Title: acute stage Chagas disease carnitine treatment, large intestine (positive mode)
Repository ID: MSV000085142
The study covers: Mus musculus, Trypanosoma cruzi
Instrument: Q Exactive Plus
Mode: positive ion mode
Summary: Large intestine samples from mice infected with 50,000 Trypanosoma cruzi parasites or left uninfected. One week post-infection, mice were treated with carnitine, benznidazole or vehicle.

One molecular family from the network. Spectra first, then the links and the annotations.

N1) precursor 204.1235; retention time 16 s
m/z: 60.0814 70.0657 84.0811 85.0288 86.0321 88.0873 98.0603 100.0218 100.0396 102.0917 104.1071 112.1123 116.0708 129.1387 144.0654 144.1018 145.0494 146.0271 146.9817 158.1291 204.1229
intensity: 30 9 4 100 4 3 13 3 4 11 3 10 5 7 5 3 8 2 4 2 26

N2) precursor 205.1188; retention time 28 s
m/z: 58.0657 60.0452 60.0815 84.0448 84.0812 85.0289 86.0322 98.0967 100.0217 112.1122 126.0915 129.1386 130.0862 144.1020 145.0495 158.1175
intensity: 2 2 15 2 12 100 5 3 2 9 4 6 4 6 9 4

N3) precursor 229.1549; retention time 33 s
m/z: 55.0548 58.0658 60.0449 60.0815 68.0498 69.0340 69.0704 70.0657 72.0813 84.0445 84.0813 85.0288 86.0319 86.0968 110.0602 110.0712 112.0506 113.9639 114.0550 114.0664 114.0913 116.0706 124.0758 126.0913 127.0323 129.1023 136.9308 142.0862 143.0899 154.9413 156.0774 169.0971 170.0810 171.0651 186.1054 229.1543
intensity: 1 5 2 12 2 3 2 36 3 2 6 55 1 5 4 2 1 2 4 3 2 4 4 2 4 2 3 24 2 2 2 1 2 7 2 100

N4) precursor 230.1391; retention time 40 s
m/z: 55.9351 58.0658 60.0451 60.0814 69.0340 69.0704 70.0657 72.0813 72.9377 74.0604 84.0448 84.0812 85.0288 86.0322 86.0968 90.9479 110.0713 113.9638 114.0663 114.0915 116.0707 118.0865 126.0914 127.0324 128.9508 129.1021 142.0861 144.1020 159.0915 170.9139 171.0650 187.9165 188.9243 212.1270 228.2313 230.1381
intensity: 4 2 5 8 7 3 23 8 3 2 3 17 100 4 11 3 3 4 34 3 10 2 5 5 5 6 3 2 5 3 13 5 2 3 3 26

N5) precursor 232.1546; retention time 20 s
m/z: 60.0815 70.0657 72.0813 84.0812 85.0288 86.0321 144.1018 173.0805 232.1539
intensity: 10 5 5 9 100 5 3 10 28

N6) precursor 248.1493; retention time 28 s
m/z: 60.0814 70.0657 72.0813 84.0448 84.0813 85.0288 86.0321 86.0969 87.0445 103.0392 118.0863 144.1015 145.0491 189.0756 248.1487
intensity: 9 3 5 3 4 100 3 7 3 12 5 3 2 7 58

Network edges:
N6 vs N5: delta m/z 15.9947, +O
N5 vs N1: delta m/z 28.0312, +C2H4
N5 vs N4: delta m/z 2.0155, +H2
N2 vs N1: delta m/z 0.9953, +N -CH
N4 vs N3: delta m/z 0.9842, +O -HN

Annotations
N5: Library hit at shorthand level: CAR 4:0 | C11H21NO4 | [M+H]+. The spectrum gives chain length, not branching or attachment site.
N6: Assigned ions: 189.0756 C8H13O5+, 144.1015 C7H14NO2+, 103.0392 C4H7O3+, 85.0288 C4H5O2+, 60.0814 C3H10N+. [M+H]+ of CAR 4:0;O, C11H21NO5; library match, given at the level the spectrum supports. Only the carbons, unsaturation and extra oxygens of the chain are known. Compound class: acylcarnitine.
N1: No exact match. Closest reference: Propionylcarnitine, CCC(=O)OC(CC(=O)O)C[N+](C)(C)C ([M]+ 218.1387), shifted by -14.0157 (-CH2). (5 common, 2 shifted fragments) That gives C9H18NO4+. The scaffold is a hypothesis.
N4: [M+H]+ of CAR 4:1, C11H19NO4 (rule-based lipid annotation).
N2: Best ion formula, uncertain: C8H17N2O4+.
N3: Best ion formula, uncertain: C11H21N2O3+.
